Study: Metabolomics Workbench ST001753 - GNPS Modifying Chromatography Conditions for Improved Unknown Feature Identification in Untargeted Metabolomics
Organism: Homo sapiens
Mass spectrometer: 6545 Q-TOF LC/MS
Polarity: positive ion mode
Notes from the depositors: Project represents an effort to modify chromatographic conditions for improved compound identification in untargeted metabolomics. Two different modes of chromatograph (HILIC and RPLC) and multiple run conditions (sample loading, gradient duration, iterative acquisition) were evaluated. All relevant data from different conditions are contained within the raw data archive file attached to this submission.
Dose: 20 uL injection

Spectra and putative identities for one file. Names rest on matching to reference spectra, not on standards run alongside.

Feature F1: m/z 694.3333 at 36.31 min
TALL, > 30 %	285.1349 [C15H17N4O2+]	432.2024 [C24H26N5O3+]	579.2704 [C33H35N6O4+]	694.3326 [C38H44N7O6+ (precursor)]
MEDIUM, 10–30 %	414.1915	580.2739
SHORT, ≤ 10 %	86.0954 [C5H12N+]	110.0704 [C5H8N3+]	116.0695 [C5H10NO2+]	257.1339	551.2804	587.9869	660.3253	676.3135
Annotation: C38H44N7O6+; most likely C38H43N7O6 as [M+H]+. No structure assigned.

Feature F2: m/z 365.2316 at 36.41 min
TALL, > 30 %	121.0643 [C8H9O+]	269.1899 [C19H25O+]	365.2319 [C21H33O5+ (precursor)]
MEDIUM, 10–30 %	61.0285 [C2H5O2+]	81.0695 [C6H9+]	122.0680	147.1181	149.1329 [C11H17+]	175.1092	185.1332	251.1801 [C19H23+]	267.1747 [C19H23O+]	293.1870	329.2119 [C21H29O3+]
Annotation: C21H33O5+; most likely C21H32O5 as [M+H]+. No structure assigned. Class: Steroids and steroid derivatives.
Possible structures for C21H32O5 [M+H]+ (probability): 20alpha-Dihydrocortisol, CC12CCC(=O)C=C1CCC1C2C(O)CC2(C)C1CCC2(O)C(O)CO 0.46 | CC12C(=CC(=O)CC1O)CCC1C2CCC2(C)C1CCC2(O)C(O)CO 0.08 | none of these 0.46

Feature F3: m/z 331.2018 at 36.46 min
TALL, > 30 %	85.0285 [C4H5O2+]	144.0804 [C10H10N+]
MEDIUM, 10–30 %	60.0811 [C3H10N+]	145.0492	217.0967 [C12H13N2O2+]
SHORT, ≤ 10 %	103.0377	132.0801 [C9H10N+]	135.1172 [C10H15+]	146.0588	153.1266 [C10H17O+]	188.0697 [C11H10NO2+]	255.1606
Annotation: Level 4: C19H26N2O3 | [M+H]+.

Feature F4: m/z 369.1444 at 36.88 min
TALL, > 30 %	106.0651 [C7H8N+]	200.0708 [C12H10NO2+]
MEDIUM, 10–30 %	120.0803 [C8H10N+]	130.0652 [C9H8N+]	158.0603 [C10H8NO+]	176.0702 [C10H10NO2+]	254.1178 [C16H16NO2+]	305.1282 [C19H17N2O2+]	323.1387 [C19H19N2O3+]	369.1447 [C20H21N2O5+ (precursor)]
SHORT, ≤ 10 %	166.0858 [C9H12NO2+]	208.1109 [C15H14N+]	246.0772	309.1245
Annotation: C20H21N2O5+; most likely C20H20N2O5 as [M+H]+. No structure assigned. Class: Carboxylic acids and derivatives.
Possible structures for C20H20N2O5 [M+H]+ (probability): O=C(O)CC(N=Cc1ccccc1)C(=O)NC(Cc1ccccc1)C(=O)O (in silico) 0.13 | O=C(O)CC1NC(c2ccccc2)N(C(Cc2ccccc2)C(=O)O)C1=O (in silico) 0.05 | none of these 0.82

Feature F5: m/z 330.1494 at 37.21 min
TALL, > 30 %	44.0500 [C2H6N+]	70.0651 [C4H8N+]	192.1175 [C12H15FN+ (piece *CC1CNCCC1c1ccc(F)cc1)]	330.1493 [C19H21FNO3+ (precursor)]
MEDIUM, 10–30 %	151.0383 [C8H7O3+ (piece *COc1ccc2c(c1)OCO2)]	193.1264 [C12H16FN+•]
SHORT, ≤ 10 %	57.0688 [C4H9+]	86.0593 [C4H8NO+]	109.0456 [C7H6F+ fluorobenzyl]	199.8736	213.0958	266.1023	270.0955	271.1073
Annotation: Paroxetine, Fc1ccc(C2CCNCC2COc2ccc3c(c2)OCO3)cc1; C19H20FNO3, [M+H]+. No standard was run. Class: Piperidines.
Possible structures for C19H20FNO3 [M+H]+ (probability): Paroxetine, Fc1ccc(C2CCNCC2COc2ccc3c(c2)OCO3)cc1 0.95 | none of these 0.05

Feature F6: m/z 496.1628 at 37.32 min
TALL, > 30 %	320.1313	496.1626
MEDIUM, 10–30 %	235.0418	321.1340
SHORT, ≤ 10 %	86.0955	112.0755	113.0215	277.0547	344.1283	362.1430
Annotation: No confident match or formula.

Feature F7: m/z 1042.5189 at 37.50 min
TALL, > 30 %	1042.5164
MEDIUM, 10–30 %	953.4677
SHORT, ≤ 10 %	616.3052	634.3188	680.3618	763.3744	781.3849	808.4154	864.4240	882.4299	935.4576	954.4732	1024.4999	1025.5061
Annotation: Unknown.

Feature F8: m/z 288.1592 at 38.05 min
TALL, > 30 %	137.0596 [C8H9O2+]	203.0700 [C12H11O3+]
MEDIUM, 10–30 %	143.0493 [C10H7O+]	175.0743 [C11H11O2+]	288.1594 [C17H22NO3+ (precursor)]
SHORT, ≤ 10 %	69.0703 [C5H9+]	84.0809 [C5H10N+]	86.0967 [C5H12N+]	112.0752 [C6H10NO+]	147.0804	161.0617
Annotation: Ion formula C17H22NO3+; adduct and structure open. Class: Phenols.

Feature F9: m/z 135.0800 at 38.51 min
TALL, > 30 %	77.0392 [C6H5+]	107.0485 [C7H7O+]
MEDIUM, 10–30 %	79.0546 [C6H7+]	91.0543 [C7H7+]	107.0853 [C8H11+]
SHORT, ≤ 10 %	93.0580	93.0679	95.0489 [C6H7O+]	104.9627	115.0528	120.0778	135.0770
Annotation: Ion formula C9H11O+; adduct and structure open.
Possible structures for C9H10O [M+H]+ (probability): anol, CC=Cc1ccc(O)cc1 0.30 | none of these 0.70

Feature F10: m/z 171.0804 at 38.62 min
TALL, > 30 %	128.0618 [C10H8+•]	171.0801 [C12H11O+ (precursor)]
MEDIUM, 10–30 %	156.0569 [C11H8O+•]
SHORT, ≤ 10 %	127.0532	141.0698 [C11H9+]
Annotation: Ion formula C12H11O+; adduct and structure open.

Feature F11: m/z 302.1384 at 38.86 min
TALL, > 30 %	85.0281 [C4H5O2+]	201.0540 [C12H9O3+]
MEDIUM, 10–30 %	60.0807 [C3H10N+]
SHORT, ≤ 10 %	135.0437	141.1267	243.1575	302.1380 [C17H20NO4+ (precursor)]
Annotation: C17H20NO4+; most likely C17H19NO4 as [M+H]+. No structure assigned. Class: Benzodioxoles.
Possible structures for C17H19NO4 [M+H]+ (probability): O=C(C=CC=Cc1ccc2c(c1)OCO2)N1CCC(O)CC1 0.09 | O=C(C=CC=Cc1ccc2c(c1)OCO2)N1CCCC(O)C1 0.07 | none of these 0.84

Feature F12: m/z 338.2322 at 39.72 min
TALL, > 30 %	60.0812 [C3H10N+]	85.0286 [C4H5O2+]	135.1167 [C10H15+]	338.2319 [C19H32NO4+ (precursor)]
MEDIUM, 10–30 %	93.0696 [C7H9+]	320.0693
SHORT, ≤ 10 %	57.0702 [C4H9+]	79.0539 [C6H7+]	133.1005 [C10H13+]	149.1324 [C11H17+]	159.1168 [C12H15+]	177.1257	217.0382	279.1593 [C16H23O4+]
Annotation: Lipid: CAR 12:3 (C19H31NO4, [M+H]+).

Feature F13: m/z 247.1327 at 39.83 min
TALL, > 30 %	151.0748 [C9H11O2+]	203.1059 [C13H15O2+]	229.1229 [C15H17O2+]
MEDIUM, 10–30 %	81.0697 [C6H9+]	172.8608	205.1223 [C13H17O2+]
SHORT, ≤ 10 %	43.0178 [C2H3O+]	95.0854 [C7H11+]	123.0790	189.0890	191.1057 [C12H15O2+]	201.1265 [C14H17O+]	211.1111 [C15H15O+]	247.1320 [C15H19O3+ (precursor)]
Annotation: Ion formula C15H19O3+; adduct and structure open. Class: Benzopyrans.

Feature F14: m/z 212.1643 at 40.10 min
TALL, > 30 %	55.0544 [C4H7+]	67.0542 [C5H7+]	69.0701 [C5H9+]	83.0859 [C6H11+]	93.0705 [C7H9+]
MEDIUM, 10–30 %	41.0392 [C3H5+]	43.0544 [C3H7+]	55.0181 [C3H3O+]	79.0552	95.0855 [C7H11+]	100.0764 [C5H10NO+]	107.0860 [C8H11+]	121.1015 [C9H13+]	149.1322 [C11H17+]
Annotation: Ion formula C12H22NO2+; adduct and structure open.
Possible structures (probability): 12-amino-12-oxododecanoic acid, NC(=O)CCCCCCCCCCC(=O)O as [M+H-H2O]+ (in silico) 0.06 | azacyclotridecane-2,13-dione, O=C1CCCCCCCCCCC(=O)N1 as [M+H]+ 0.06 | none of these 0.88

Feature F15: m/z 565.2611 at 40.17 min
TALL, > 30 %	389.2292 [C21H34NaO5+]	565.2618 [C27H42NaO11+ (precursor)]
MEDIUM, 10–30 %	199.0212 [C6H8NaO6+]	390.2338
SHORT, ≤ 10 %	110.0721	217.0316 [C6H10NaO7+]	419.2373	431.2390
Annotation: C27H42NaO11+; most likely C27H42O11 as [M+Na]+. No structure assigned.
Possible structures for C27H42O11 [M+Na]+ (probability): Cortolone-3-glucuronide, CC12CC(OC3OC(C(=O)O)C(O)C(O)C3O)CCC1CCC1C2C(=O)CC2(C)C1CCC2(O)C(O)CO 0.45 | CC12CCC(O)CC1CCC1C2C(O)CC2(C)C1CCC2(O)C(=O)COC1OC(C(=O)O)C(O)C(O)C1O 0.15 | CC12CCC(OC3OC(C(=O)O)C(O)C(O)C3O)CC1CCC1C2C(O)CC2(C)C1CCC2(O)C(=O)CO 0.12 | CC(=O)C1CCC2C3CCC4CC(O)(OC5OC(C(=O)O)C(O)C(O)C5O)C(O)(O)CC4(C)C3CCC12C 0.03 | none of these 0.25

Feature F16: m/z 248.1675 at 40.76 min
TALL, > 30 %	61.0107 [C2H5S+]	69.0700 [C5H9+]	83.0856 [C6H11+]	97.0645 [C6H9O+]	135.1164 [C10H15+]	153.1269 [C10H17O+]
MEDIUM, 10–30 %	43.0180 [C2H3O+]	57.0702 [C4H9+]	81.0697 [C6H9+]	93.0695 [C7H9+]	107.0852 [C8H11+]	109.1003 [C8H13+]	111.1166 [C8H15+]	171.1360
Annotation: Ion formula C12H26NO2S+; adduct and structure open.

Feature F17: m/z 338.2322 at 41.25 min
TALL, > 30 %	85.0286 [C4H5O2+]	338.2318 [C19H32NO4+ (precursor)]
MEDIUM, 10–30 %	60.0807 [C3H10N+]	79.0536 [C6H7+]	93.0706 [C7H9+]	133.1021	135.1163 [C10H15+]	149.1298
SHORT, ≤ 10 %	81.0686	107.0861 [C8H11+]	117.0686	144.1020 [C7H14NO2+]	157.0489 [C7H9O4+]	279.1571
Annotation: CAR 12:3, C19H31NO4, [M+H]+; acylcarnitine by its class-specific fragments. The chain is known only by its carbons and double bonds.

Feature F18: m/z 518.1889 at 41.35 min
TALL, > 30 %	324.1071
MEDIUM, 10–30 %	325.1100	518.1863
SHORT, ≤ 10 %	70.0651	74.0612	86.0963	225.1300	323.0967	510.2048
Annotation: No confident match or formula.

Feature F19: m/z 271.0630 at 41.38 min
TALL, > 30 %	271.0627 [C15H12ClN2O+ (precursor)]
MEDIUM, 10–30 %	140.0263 [C7H7ClN+]	165.0207 [C8H6ClN2+]
SHORT, ≤ 10 %	91.0545 [C7H7+]	104.0489 [C7H6N+]	112.0755	158.0496	180.0795	208.0986 [C14H12N2+•]	226.0426	227.0453	242.0595 [C14H11ClN2+•]	243.0681 [C14H12ClN2+]	253.0528 [C15H10ClN2+]
Annotation: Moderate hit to Nordiazepam, N1C(=O)CN=C(c2ccccc2)c2cc(Cl)ccc21; C15H11ClN2O as [M+H]+. The formula is firmer than the structure. Class: Organoheterocyclic compounds > Benzodiazepines.

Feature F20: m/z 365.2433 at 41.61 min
TALL, > 30 %	147.0764 [C5H11N2O3+]	219.1742 [C15H23O+]
MEDIUM, 10–30 %	130.0497 [C5H8NO3+]
SHORT, ≤ 10 %	220.1775
Annotation: C20H33N2O4+; most likely C20H32N2O4 as [M+H]+. No structure assigned. Class: Carboxylic acids and derivatives.
Possible structures for C20H32N2O4 [M+H]+ (probability): CC(C)(C)c1cc(CNC(CCC(N)=O)C(=O)O)cc(C(C)(C)C)c1O (in silico) 0.22 | none of these 0.78

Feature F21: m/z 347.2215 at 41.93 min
TALL, > 30 %	149.1327 [C11H17+]	311.1996 [C21H27O2+]	329.2117 [C21H29O3+]	347.2205 [C21H31O4+ (precursor)]
MEDIUM, 10–30 %	95.0854 [C7H11+]	135.1172 [C10H15+]	147.0801 [C10H11O+]	147.1156	243.1750 [C17H23O+]	249.1641 [C19H21+]	269.1906	271.2049 [C19H27O+]	293.1906 [C21H25O+]	299.2018
Annotation: Ion formula C21H31O4+; adduct and structure open. Class: Steroids and steroid derivatives.

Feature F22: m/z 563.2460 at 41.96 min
TALL, > 30 %	199.0209 [C6H8NaO6+]	387.2132 [C21H32NaO5+]	563.2446 [C27H40NaO11+ (precursor)]
SHORT, ≤ 10 %	388.2186
Annotation: C27H40NaO11+; most likely C27H40O11 as [M+Na]+. No structure assigned. Class: Steroids and steroid derivatives. This ion alone may not settle the call.

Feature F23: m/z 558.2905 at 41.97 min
TALL, > 30 %	329.2112 [C21H29O3+]	347.2210 [C21H31O4+]
MEDIUM, 10–30 %	311.2014	365.2325 [C21H33O5+]
SHORT, ≤ 10 %	70.0655	104.0532	110.0703	141.0199	149.1306	299.2023	317.2117	348.2244
Annotation: C27H44NO11+; most likely C27H40O11 as [M+NH4]+. No structure assigned. Class: Steroids and steroid derivatives.
Possible structures for C27H40O11 [M+NH4]+ (probability): CC12CCC(OC3OC(C(=O)O)C(O)C(O)C3O)CC1CCC1C2C(=O)CC2(C)C1CCC2(O)C(=O)CO 0.38 | CC12CCC(O)CC1CCC1C2C(=O)CC2(C)C1CCC2(O)C(=O)COC1OC(C(=O)O)C(O)C(O)C1O 0.21 | Tetrahydroaldosterone-3-glucuronide, CC12CCC(OC3OC(C(=O)O)C(O)C(O)C3O)CC1CCC1C2C2CC3(C(O)O2)C(C(=O)CO)CCC13 0.04 | none of these 0.37

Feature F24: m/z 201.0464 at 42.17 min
TALL, > 30 %	165.0696 [C13H9+]	166.0775 [C13H10+•]
MEDIUM, 10–30 %	201.0454 [C13H10Cl+ (precursor)]
SHORT, ≤ 10 %	67.9347	168.8657	199.0312
Annotation: Ion formula C13H10Cl+; adduct and structure open. Class: Benzene and substituted derivatives.

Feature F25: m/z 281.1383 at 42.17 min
TALL, > 30 %	115.0390 [C5H7O3+]	179.0704 [C10H11O3+]	203.1059 [C13H15O2+]	207.1006 [C12H15O3+]	221.1174 [C13H17O3+]
MEDIUM, 10–30 %	55.0183 [C3H3O+]	87.0437 [C4H7O2+]	147.0783	153.0546 [C8H9O3+]	161.0950 [C11H13O+]	165.0528	189.0917 [C12H13O2+]	193.0503 [C10H9O4+]
SHORT, ≤ 10 %	231.1029
Annotation: Ion formula C15H21O5+; adduct and structure open.

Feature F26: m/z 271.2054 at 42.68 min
TALL, > 30 %	81.0702 [C6H9+]	95.0853 [C7H11+]	97.0646 [C6H9O+]	107.0855 [C8H11+]	119.0853 [C9H11+]	135.1174 [C10H15+]	147.1165 [C11H15+]	159.1166 [C12H15+]	161.1325 [C12H17+]	171.1163 [C13H15+]	197.1322 [C15H17+]	213.1638 [C16H21+]	253.1946 [C19H25+]	271.2057 [C19H27O+ (precursor)]
Annotation: Ion formula C19H27O+; adduct and structure open. Class: Steroids and steroid derivatives.
Possible structures (probability): Dehydroepiandrosterone, CC12CCC3C(CC=C4CC(O)CCC43C)C1CCC2=O as [M+H-H2O]+ 0.30 | CC12CCCC=C1CCC1C2=CCC2(C)C(=O)CCC12 as [M+H]+ 0.07 | CC12CCC3C(C(O)C=C4CCCCC43C)C1CCC2=O as [M+H-H2O]+ 0.05 | CC12CCC3C(CC=C4CCCC(O)C43C)C1CCC2=O as [M+H-H2O]+ 0.04 | CC12CCC3C(CC=C4CCC(O)CC43C)C1CCC2=O as [M+H-H2O]+ 0.03 | none of these 0.51

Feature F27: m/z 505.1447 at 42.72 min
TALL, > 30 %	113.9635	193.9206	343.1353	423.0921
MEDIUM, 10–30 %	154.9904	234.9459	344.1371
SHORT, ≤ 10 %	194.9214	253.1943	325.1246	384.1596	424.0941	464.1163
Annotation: Not annotated.

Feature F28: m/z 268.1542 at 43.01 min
TALL, > 30 %	145.1009 [C11H13+]	173.0957 [C12H13O+]	177.0909 [C11H13O2+]	191.1067 [C12H15O2+]	205.1220 [C13H17O2+]	233.1164 [C14H17O3+]
MEDIUM, 10–30 %	117.0676
SHORT, ≤ 10 %	55.0540 [C4H7+]	105.0676	121.0626	155.0828	192.1095	226.0718	234.1203
Annotation: C14H22NO4+; most likely C14H18O4 as [M+NH4]+. No structure assigned.
Possible structures for C14H18O4 [M+NH4]+ (probability): COC(=O)C(C)c1ccc(CC(C)C(=O)O)cc1 (in silico) 0.20 | none of these 0.80

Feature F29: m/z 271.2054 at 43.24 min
TALL, > 30 %	81.0700 [C6H9+]	95.0852 [C7H11+]	97.0649 [C6H9O+]	105.0703 [C8H9+]	131.0856 [C10H11+]	133.1005 [C10H13+]	135.1171 [C10H15+]	147.1163 [C11H15+]	157.1009 [C12H13+]	159.1163 [C12H15+]	161.1307	197.1311	213.1650	253.1950 [C19H25+]
Annotation: Ion formula C19H27O+; adduct and structure open. Class: Steroids and steroid derivatives.
Possible structures (probability): Dehydroepiandrosterone, CC12CCC3C(CC=C4CC(O)CCC43C)C1CCC2=O as [M+H-H2O]+ 0.30 | CC12CCCC=C1CCC1C2=CCC2(C)C(=O)CCC12 as [M+H]+ 0.07 | CC12CCC3C(C(O)C=C4CCCCC43C)C1CCC2=O as [M+H-H2O]+ 0.05 | CC12CCC3C(CC=C4CCCC(O)C43C)C1CCC2=O as [M+H-H2O]+ 0.04 | CC12CCC3C(CC=C4CCC(O)CC43C)C1CCC2=O as [M+H-H2O]+ 0.03 | none of these 0.51

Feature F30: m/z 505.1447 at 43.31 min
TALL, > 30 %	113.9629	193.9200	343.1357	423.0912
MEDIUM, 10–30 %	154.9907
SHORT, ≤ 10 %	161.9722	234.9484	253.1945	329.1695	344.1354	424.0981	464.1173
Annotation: Unassigned.
